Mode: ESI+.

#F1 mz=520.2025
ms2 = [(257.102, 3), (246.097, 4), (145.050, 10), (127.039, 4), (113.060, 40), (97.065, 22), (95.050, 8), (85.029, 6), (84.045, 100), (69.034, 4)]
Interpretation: Tentative composition C22H34NO13+. (p = 0.58). Retention 348 s.
Annotated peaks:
- 246.097 = C10H16NO6+
- 113.060 = C6H9O2+
- 97.065 = C6H9O+
- 95.050 = C6H7O+
- 85.029 = C4H5O2+
- 84.045 = C4H6NO+

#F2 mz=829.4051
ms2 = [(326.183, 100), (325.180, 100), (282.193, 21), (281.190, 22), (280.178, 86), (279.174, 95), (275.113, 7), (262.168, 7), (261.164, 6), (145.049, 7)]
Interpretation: Unassigned. Retention 350 s.

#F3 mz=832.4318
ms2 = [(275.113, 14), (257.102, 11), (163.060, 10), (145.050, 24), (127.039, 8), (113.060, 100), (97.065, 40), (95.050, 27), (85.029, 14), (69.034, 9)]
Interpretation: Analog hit: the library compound | COC1CC(OC2CCC3(C)C(=CCC4C3CCC3(C)C(C5=CC(=O)OC5)CCC43O)C2)OC(C)C1OC1OC(COC2OC(CO)C(O)C(O)C2O)C(O)C(O)C1O | [M+NH4]+ | delta -26.0157 | -C2H2. Ion C40H66NO17+, neutral C40H62O17. The scaffold is a hypothesis. Retention 351 s.
Annotated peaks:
- 275.113 = C12H19O7+
- 257.102 = C12H17O6+
- 163.060 = C6H11O5+
- 113.060 = C6H9O2+
- 97.065 = C6H9O+
- 95.050 = C6H7O+
- 85.029 = C4H5O2+
- 69.034 = C4H5O+

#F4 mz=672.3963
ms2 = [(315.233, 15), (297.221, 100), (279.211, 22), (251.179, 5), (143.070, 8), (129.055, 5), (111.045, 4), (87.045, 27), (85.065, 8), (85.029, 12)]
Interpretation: C34H58NO12+; most likely C34H54O12 as [M+NH4]+. No structure assigned. Class: Steroids and steroid derivatives. (p = 0.98). Retention 352 s.
Annotated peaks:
- 315.233 = C21H31O2+
- 297.221 = C21H29O+
- 279.211 = C21H27+
- 251.179 = C19H23+
- 143.070 = C7H11O3+
- 129.055 = C6H9O3+
- 111.045 = C6H7O2+
- 87.045 = C4H7O2+
- 85.065 = C5H9O+
- 85.029 = C4H5O2+

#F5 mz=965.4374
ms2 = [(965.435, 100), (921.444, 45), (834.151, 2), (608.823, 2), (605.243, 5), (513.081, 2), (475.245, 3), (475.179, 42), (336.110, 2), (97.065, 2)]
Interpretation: C46H70NaO20+; most likely C46H70O20 as [M+Na]+. No structure assigned. This ion alone may not settle the call. (p = 0.92). Retention 354 s.
Annotated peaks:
- 965.435 = C46H70NaO20+ precursor
- 921.444 = C45H70NaO18+ (CO2 lost)
- 97.065 = C6H9O+

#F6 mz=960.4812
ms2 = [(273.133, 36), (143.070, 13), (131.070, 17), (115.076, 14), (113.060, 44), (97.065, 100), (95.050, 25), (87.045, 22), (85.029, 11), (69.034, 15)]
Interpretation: C46H74NO20+; most likely C46H70O20 as [M+NH4]+. No structure assigned. (p = 0.99). Retention 354 s.
Annotated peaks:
- 273.133 = C13H21O6+
- 143.070 = C7H11O3+
- 131.070 = C6H11O3+
- 115.076 = C6H11O2+
- 113.060 = C6H9O2+
- 97.065 = C6H9O+
- 95.050 = C6H7O+
- 87.045 = C4H7O2+
- 85.029 = C4H5O2+
- 69.034 = C4H5O+

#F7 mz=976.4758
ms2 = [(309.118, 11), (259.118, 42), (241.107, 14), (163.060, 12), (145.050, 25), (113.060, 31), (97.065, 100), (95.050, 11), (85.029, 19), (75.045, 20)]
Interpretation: C46H74NO21+; most likely C46H70O21 as [M+NH4]+. No structure assigned. (p = 0.98). Retention 356 s.
Annotated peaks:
- 309.118 = C12H21O9+
- 259.118 = C12H19O6+
- 241.107 = C12H17O5+
- 163.060 = C6H11O5+
- 113.060 = C6H9O2+
- 97.065 = C6H9O+
- 95.050 = C6H7O+
- 85.029 = C4H5O2+
- 75.045 = C3H7O2+

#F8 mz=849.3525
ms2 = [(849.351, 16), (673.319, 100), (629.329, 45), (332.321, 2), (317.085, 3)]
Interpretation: C40H58NaO18+; most likely C40H58O18 as [M+Na]+. No structure assigned. This ion alone may not settle the call. (p = 0.90). Retention 357 s.
Annotated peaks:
- 849.351 = C40H58NaO18+ precursor
- 673.319 = C34H50NaO12+ (C6H8O6 lost)
- 629.329 = C33H50NaO10+

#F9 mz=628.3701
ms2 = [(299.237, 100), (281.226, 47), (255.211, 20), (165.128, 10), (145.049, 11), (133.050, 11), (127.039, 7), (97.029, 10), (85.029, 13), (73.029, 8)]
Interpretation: C32H54NO11+; most likely C32H50O11 as [M+NH4]+. No structure assigned. (p = 0.95). Retention 361 s.
Annotated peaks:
- 299.237 = C21H31O+
- 281.226 = C21H29+
- 255.211 = C19H27+
- 165.128 = C11H17O+
- 133.050 = C5H9O4+
- 97.029 = C5H5O2+
- 85.029 = C4H5O2+
- 73.029 = C3H5O2+

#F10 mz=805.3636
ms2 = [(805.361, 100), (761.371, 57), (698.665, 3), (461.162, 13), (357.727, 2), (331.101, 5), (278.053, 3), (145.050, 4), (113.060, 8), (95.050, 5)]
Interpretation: C39H58NaO16+; most likely C39H58O16 as [M+Na]+. No structure assigned. This ion alone may not settle the call. (p = 0.91). Retention 364 s.
Annotated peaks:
- 805.361 = C39H58NaO16+ precursor
- 761.371 = C38H58NaO14+ (CO2 lost)
- 461.162 = C18H30NaO12+
- 113.060 = C6H9O2+
- 95.050 = C6H7O+

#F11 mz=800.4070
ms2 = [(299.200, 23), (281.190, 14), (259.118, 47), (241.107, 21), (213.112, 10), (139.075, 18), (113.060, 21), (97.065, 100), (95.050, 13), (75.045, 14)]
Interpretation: C39H62NO16+; most likely C39H58O16 as [M+NH4]+. No structure assigned. (p = 0.99). Retention 366 s.
Annotated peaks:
- 299.200 = C20H27O2+
- 281.190 = C20H25O+
- 259.118 = C12H19O6+
- 241.107 = C12H17O5+
- 213.112 = C11H17O4+
- 139.075 = C8H11O2+
- 113.060 = C6H9O2+
- 97.065 = C6H9O+
- 95.050 = C6H7O+
- 75.045 = C3H7O2+

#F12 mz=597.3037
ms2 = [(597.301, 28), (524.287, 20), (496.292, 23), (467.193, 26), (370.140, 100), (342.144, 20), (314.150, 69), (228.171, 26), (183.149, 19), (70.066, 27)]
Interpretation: C30H41N6O7+; most likely C30H40N6O7 as [M+H]+. No structure assigned. (p = 0.94). Retention 366 s.
Annotated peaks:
- 597.301 = C30H41N6O7+ precursor
- 524.287 = C28H38N5O5+ (C2H3NO2 lost)
- 496.292 = C27H38N5O4+ (C3H3NO3 lost)
- 467.193 = C24H27N4O6+ (C6H14N2O lost)
- 370.140 = C19H20N3O5+
- 342.144 = C18H20N3O4+
- 314.150 = C17H20N3O3+
- 228.171 = C11H22N3O2+
- 183.149 = C10H19N2O+
- 70.066 = C4H8N+

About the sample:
Source: Huernia zebrina
Instrument: Orbitrap Fusion
This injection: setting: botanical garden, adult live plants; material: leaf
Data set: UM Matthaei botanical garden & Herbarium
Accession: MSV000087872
